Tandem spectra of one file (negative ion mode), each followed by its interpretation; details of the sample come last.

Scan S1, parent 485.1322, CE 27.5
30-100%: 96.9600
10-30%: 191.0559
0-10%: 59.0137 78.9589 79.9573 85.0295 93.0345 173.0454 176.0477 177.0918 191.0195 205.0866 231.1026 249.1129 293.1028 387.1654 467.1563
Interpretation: Not annotated.

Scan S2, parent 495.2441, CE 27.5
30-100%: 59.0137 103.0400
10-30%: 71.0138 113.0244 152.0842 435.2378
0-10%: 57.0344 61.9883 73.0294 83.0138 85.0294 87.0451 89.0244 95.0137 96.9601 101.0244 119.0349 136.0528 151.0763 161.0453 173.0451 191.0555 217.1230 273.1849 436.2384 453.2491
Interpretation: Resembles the [M+HCOO]- spectrum of a known compound (CC1(C)C2CCC(COC3OC(COC4OCC(O)(CO)C4O)C(O)C(O)C3O)C1C2, m/z 493.2291); the precursor differs by +H2. Formula C21H38O10, [M+HCOO]-. The link is tentative. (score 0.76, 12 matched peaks).
Annotated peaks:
  m/z 57.0344 C3H5O-
  m/z 59.0137 C2H3O2-
  m/z 71.0138 C3H3O2-
  m/z 73.0294 C3H5O2-
  m/z 83.0138 C4H3O2-
  m/z 85.0294 C4H5O2-
  m/z 87.0451 C4H7O2-
  m/z 89.0244 C3H5O3-
  m/z 95.0137 C5H3O2-
  m/z 101.0244 C4H5O3-
  m/z 103.0400 C4H7O3-
  m/z 113.0244 C5H5O3-
  m/z 161.0453 C6H9O5-

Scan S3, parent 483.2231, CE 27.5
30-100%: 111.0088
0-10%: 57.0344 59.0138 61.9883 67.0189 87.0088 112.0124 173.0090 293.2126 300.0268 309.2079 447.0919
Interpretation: Ion C24H35O10-, likely [M-H]- of C24H36O10; structure open. Likely class: Carboxylic acids and derivatives.
Annotated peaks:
  m/z 87.0088 C3H3O3-
  m/z 111.0088 C5H3O3-
  m/z 173.0090 C6H5O6-

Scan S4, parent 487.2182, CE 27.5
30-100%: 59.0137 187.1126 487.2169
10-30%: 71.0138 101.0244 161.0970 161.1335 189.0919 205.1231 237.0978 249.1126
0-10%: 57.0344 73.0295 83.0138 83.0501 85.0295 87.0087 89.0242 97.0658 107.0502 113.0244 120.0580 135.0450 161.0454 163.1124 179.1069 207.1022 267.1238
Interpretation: Composition C23H35O11-; not identified further.
Annotated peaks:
  m/z 57.0344 C3H5O-
  m/z 59.0137 C2H3O2-
  m/z 71.0138 C3H3O2-
  m/z 73.0295 C3H5O2-
  m/z 83.0138 C4H3O2-
  m/z 83.0501 C5H7O-
  m/z 85.0295 C4H5O2-
  m/z 87.0087 C3H3O3-
  m/z 89.0242 C3H5O3-
  m/z 97.0658 C6H9O-
  m/z 101.0244 C4H5O3-
  m/z 107.0502 C7H7O-
  m/z 113.0244 C5H5O3-
  m/z 120.0580 C8H8O-•
  m/z 135.0450 C8H7O2-
  m/z 161.0454 C6H9O5-
  m/z 161.0970 C11H13O-
  m/z 161.1335 C12H17-
  m/z 163.1124 C11H15O-
  m/z 187.1126 C13H15O-
  m/z 189.0919 C12H13O2-
  m/z 205.1231 C13H17O2-
  m/z 207.1022 C12H15O3-
  m/z 237.0978 C9H17O7-
  m/z 267.1238 C14H19O5-
  m/z 487.2169 precursor

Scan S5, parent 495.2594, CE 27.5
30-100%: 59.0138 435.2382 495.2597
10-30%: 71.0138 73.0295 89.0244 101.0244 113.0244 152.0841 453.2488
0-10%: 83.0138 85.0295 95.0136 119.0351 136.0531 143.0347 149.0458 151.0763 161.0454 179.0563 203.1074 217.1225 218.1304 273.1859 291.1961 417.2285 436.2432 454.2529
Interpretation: Composition C26H39O9-; not identified further. Likely class: Prenol lipids.
Annotated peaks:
  m/z 59.0138 C2H3O2-
  m/z 71.0138 C3H3O2-
  m/z 73.0295 C3H5O2-
  m/z 83.0138 C4H3O2-
  m/z 85.0295 C4H5O2-
  m/z 89.0244 C3H5O3-
  m/z 101.0244 C4H5O3-
  m/z 113.0244 C5H5O3-
  m/z 119.0351 C4H7O4-
  m/z 151.0763 C9H11O2-
  m/z 152.0841 C9H12O2-•
  m/z 161.0454 C6H9O5-
  m/z 203.1074 C13H15O2-
  m/z 495.2597 precursor

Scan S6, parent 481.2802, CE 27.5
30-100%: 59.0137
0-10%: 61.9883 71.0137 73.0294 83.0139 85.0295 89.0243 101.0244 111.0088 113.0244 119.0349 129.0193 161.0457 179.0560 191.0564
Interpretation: Level 3: related to the [M-H]- ion of a known compound, C=C1C(OC2OC(CO)C(O)C(O)C2O)CC2C(C)(C)C(O)CCC2(C)C1CCC(C)=CCO, with -H2 (-2.0157 Da). So [M-H]- of C26H42O8. The formula is firmer than the structure. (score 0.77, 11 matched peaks).
Annotated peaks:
  m/z 59.0137 C2H3O2-
  m/z 71.0137 C3H3O2-
  m/z 73.0294 C3H5O2-
  m/z 83.0139 C4H3O2-
  m/z 85.0295 C4H5O2-
  m/z 89.0243 C3H5O3-
  m/z 101.0244 C4H5O3-
  m/z 111.0088 C5H3O3-
  m/z 113.0244 C5H5O3-
  m/z 119.0349 C4H7O4-
  m/z 129.0193 C5H5O4-
  m/z 161.0457 C6H9O5-
  m/z 179.0560 C6H11O6-

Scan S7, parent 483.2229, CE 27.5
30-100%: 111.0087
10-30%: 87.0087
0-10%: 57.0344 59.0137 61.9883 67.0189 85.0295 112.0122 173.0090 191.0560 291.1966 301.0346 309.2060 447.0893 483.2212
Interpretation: Ion C24H35O10-, likely [M-H]- of C24H36O10; structure open. Likely class: Carboxylic acids and derivatives.
Annotated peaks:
  m/z 59.0137 C2H3O2-
  m/z 87.0087 C3H3O3-
  m/z 111.0087 C5H3O3-
  m/z 173.0090 C6H5O6-
  m/z 191.0560 C7H11O6-
  m/z 483.2212 precursor

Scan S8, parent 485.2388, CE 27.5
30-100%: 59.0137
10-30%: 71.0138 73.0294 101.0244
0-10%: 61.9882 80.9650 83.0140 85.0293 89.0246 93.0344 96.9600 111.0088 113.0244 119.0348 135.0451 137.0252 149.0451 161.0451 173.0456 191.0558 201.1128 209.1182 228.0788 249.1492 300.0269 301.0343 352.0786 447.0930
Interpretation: Composition C24H37O10-; not identified further.
Annotated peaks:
  m/z 59.0137 C2H3O2-
  m/z 71.0138 C3H3O2-
  m/z 73.0294 C3H5O2-
  m/z 85.0293 C4H5O2-
  m/z 89.0246 C3H5O3-
  m/z 93.0344 C6H5O-
  m/z 101.0244 C4H5O3-
  m/z 111.0088 C5H3O3-
  m/z 113.0244 C5H5O3-
  m/z 137.0252 C7H5O3-
  m/z 173.0456 C7H9O5-
  m/z 201.1128 C10H17O4-
  m/z 209.1182 C12H17O3-

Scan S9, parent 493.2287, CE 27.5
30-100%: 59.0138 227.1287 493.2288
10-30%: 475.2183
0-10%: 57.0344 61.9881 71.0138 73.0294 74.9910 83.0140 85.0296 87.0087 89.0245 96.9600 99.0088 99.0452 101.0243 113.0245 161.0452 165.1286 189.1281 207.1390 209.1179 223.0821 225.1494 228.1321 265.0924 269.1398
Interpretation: Ion C22H37O12-, likely [M-H]- of C22H38O12; structure open.
Annotated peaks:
  m/z 59.0138 C2H3O2-
  m/z 71.0138 C3H3O2-
  m/z 73.0294 C3H5O2-
  m/z 85.0296 C4H5O2-
  m/z 101.0243 C4H5O3-
  m/z 113.0245 C5H5O3-
  m/z 161.0452 C6H9O5-
  m/z 209.1179 C12H17O3-
  m/z 223.0821 C8H15O7-
  m/z 225.1494 C13H21O3-
  m/z 227.1287 C12H19O4-
  m/z 475.2183 C22H35O11- loss of H2O
  m/z 493.2288 precursor

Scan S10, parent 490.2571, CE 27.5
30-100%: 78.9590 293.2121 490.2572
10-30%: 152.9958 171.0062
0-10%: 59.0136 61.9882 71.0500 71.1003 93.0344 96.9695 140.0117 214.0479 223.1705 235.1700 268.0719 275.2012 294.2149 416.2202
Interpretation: Ion C23H41NO8P-, likely [M-H]- of C23H42NO8P; structure open. Likely class: Glycerophospholipids.
Annotated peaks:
  m/z 78.9590 O3P-
  m/z 96.9695 H2O4P-
  m/z 152.9958 C3H6O5P-
  m/z 171.0062 C3H8O6P-
  m/z 235.1700 C15H23O2-
  m/z 293.2121 C18H29O3-
  m/z 490.2572 precursor

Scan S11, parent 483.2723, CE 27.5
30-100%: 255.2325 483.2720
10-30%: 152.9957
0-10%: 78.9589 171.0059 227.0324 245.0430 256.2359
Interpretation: [M-H]- of LPG 16:0, C22H45O9P (rule-based lipid annotation). Branching and the place of the chain on the backbone are not determined.
Annotated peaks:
  m/z 78.9589 O3P-
  m/z 152.9957 C3H6O5P-
  m/z 483.2720 precursor

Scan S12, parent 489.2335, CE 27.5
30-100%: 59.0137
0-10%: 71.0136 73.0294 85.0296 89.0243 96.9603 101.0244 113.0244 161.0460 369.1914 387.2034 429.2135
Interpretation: Composition C23H37O11-; not identified further.
Annotated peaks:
  m/z 59.0137 C2H3O2-

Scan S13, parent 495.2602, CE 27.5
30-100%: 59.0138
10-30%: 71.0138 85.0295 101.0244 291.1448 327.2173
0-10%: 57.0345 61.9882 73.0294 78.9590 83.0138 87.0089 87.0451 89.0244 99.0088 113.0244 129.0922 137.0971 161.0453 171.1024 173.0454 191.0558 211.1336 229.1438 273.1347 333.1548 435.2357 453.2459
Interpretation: Ion C26H39O9-, likely [M-H]- of C26H40O9; structure open. Likely class: Prenol lipids.
Annotated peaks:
  m/z 59.0138 C2H3O2-
  m/z 71.0138 C3H3O2-
  m/z 73.0294 C3H5O2-
  m/z 85.0295 C4H5O2-
  m/z 87.0451 C4H7O2-
  m/z 101.0244 C4H5O3-
  m/z 113.0244 C5H5O3-
  m/z 161.0453 C6H9O5-
  m/z 191.0558 C7H11O6-
  m/z 291.1448 C13H23O7-

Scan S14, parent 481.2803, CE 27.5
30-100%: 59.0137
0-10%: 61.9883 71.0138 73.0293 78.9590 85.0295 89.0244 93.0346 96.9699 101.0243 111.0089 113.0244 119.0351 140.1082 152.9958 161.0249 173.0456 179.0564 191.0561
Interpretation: Ion C26H41O8-, likely [M-H]- of C26H42O8; structure open.
Annotated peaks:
  m/z 59.0137 C2H3O2-
  m/z 71.0138 C3H3O2-
  m/z 89.0244 C3H5O3-
  m/z 101.0243 C4H5O3-

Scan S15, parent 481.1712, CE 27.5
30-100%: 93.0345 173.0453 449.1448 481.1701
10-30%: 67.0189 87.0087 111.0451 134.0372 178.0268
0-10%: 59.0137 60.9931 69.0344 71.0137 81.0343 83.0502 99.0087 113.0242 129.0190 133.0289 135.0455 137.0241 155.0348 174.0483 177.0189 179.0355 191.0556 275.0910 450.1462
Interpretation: Ion C23H29O11-, likely [M-H]- of C23H30O11; structure open. Likely class: Organooxygen compounds.
Annotated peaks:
  m/z 59.0137 C2H3O2-
  m/z 60.9931 CHO3-
  m/z 67.0189 C4H3O-
  m/z 71.0137 C3H3O2-
  m/z 87.0087 C3H3O3-
  m/z 93.0345 C6H5O-
  m/z 111.0451 C6H7O2-
  m/z 133.0289 C8H5O2-
  m/z 134.0372 C8H6O2-•
  m/z 135.0455 C8H7O2-
  m/z 155.0348 C7H7O4-
  m/z 173.0453 C7H9O5-
  m/z 178.0268 C9H6O4-•
  m/z 179.0355 C9H7O4-
  m/z 481.1701 precursor

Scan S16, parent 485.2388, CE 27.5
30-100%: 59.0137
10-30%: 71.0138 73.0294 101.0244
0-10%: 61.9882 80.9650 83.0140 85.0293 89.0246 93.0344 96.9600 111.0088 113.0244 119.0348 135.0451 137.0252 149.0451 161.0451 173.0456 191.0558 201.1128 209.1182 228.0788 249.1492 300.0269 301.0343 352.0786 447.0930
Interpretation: Composition C24H37O10-; not identified further.
Annotated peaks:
  m/z 59.0137 C2H3O2-
  m/z 71.0138 C3H3O2-
  m/z 73.0294 C3H5O2-
  m/z 85.0293 C4H5O2-
  m/z 89.0246 C3H5O3-
  m/z 93.0344 C6H5O-
  m/z 101.0244 C4H5O3-
  m/z 111.0088 C5H3O3-
  m/z 113.0244 C5H5O3-
  m/z 137.0252 C7H5O3-
  m/z 173.0456 C7H9O5-
  m/z 201.1128 C10H17O4-
  m/z 209.1182 C12H17O3-

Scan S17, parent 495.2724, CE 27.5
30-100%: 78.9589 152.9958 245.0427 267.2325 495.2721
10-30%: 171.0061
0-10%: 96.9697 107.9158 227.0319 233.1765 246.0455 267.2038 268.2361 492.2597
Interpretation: [M-H]- of LPG 17:1, C23H45O9P (rule-based lipid annotation). The chain is known only by its carbons and double bonds.
Annotated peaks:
  m/z 78.9589 O3P-
  m/z 96.9697 H2O4P-
  m/z 152.9958 C3H6O5P-
  m/z 171.0061 C3H8O6P-
  m/z 495.2721 precursor

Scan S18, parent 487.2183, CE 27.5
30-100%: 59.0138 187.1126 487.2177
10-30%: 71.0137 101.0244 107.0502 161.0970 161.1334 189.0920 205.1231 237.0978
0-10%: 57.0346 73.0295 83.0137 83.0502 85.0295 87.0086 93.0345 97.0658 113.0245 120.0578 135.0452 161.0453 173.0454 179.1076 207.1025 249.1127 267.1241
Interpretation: Composition C23H35O11-; not identified further.
Annotated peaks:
  m/z 57.0346 C3H5O-
  m/z 59.0138 C2H3O2-
  m/z 71.0137 C3H3O2-
  m/z 73.0295 C3H5O2-
  m/z 83.0137 C4H3O2-
  m/z 83.0502 C5H7O-
  m/z 85.0295 C4H5O2-
  m/z 87.0086 C3H3O3-
  m/z 93.0345 C6H5O-
  m/z 97.0658 C6H9O-
  m/z 101.0244 C4H5O3-
  m/z 107.0502 C7H7O-
  m/z 113.0245 C5H5O3-
  m/z 120.0578 C8H8O-•
  m/z 135.0452 C8H7O2-
  m/z 161.0453 C6H9O5-
  m/z 161.0970 C11H13O-
  m/z 161.1334 C12H17-
  m/z 173.0454 C7H9O5-
  m/z 179.1076 C11H15O2-
  m/z 187.1126 C13H15O-
  m/z 189.0920 C12H13O2-
  m/z 205.1231 C13H17O2-
  m/z 207.1025 C12H15O3-
  m/z 237.0978 C9H17O7-
  m/z 267.1241 C14H19O5-
  m/z 487.2177 precursor

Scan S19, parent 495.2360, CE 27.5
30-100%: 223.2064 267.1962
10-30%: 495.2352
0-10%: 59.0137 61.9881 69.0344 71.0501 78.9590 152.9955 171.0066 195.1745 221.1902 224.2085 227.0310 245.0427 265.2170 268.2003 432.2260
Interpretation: Unassigned.

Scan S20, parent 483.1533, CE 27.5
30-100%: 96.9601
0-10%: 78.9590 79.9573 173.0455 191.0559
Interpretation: Unassigned.

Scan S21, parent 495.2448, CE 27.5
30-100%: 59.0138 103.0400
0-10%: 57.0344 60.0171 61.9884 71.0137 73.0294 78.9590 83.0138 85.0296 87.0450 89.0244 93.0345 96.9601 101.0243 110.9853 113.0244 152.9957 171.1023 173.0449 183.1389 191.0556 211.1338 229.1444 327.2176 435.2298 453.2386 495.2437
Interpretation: Composition C22H39O12-; not identified further.
Annotated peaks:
  m/z 59.0138 C2H3O2-
  m/z 71.0137 C3H3O2-
  m/z 73.0294 C3H5O2-
  m/z 103.0400 C4H7O3-
  m/z 327.2176 C18H31O5-
  m/z 495.2437 precursor

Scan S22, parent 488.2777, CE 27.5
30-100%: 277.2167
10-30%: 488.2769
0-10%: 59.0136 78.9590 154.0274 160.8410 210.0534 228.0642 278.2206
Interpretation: No annotation.

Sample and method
Study organism: Calystegia hederacea
Mass spectrometer: Q Exactive
Dataset: Reference metabolome of Calystegia hederacea, several tissues, redundant spectra removed
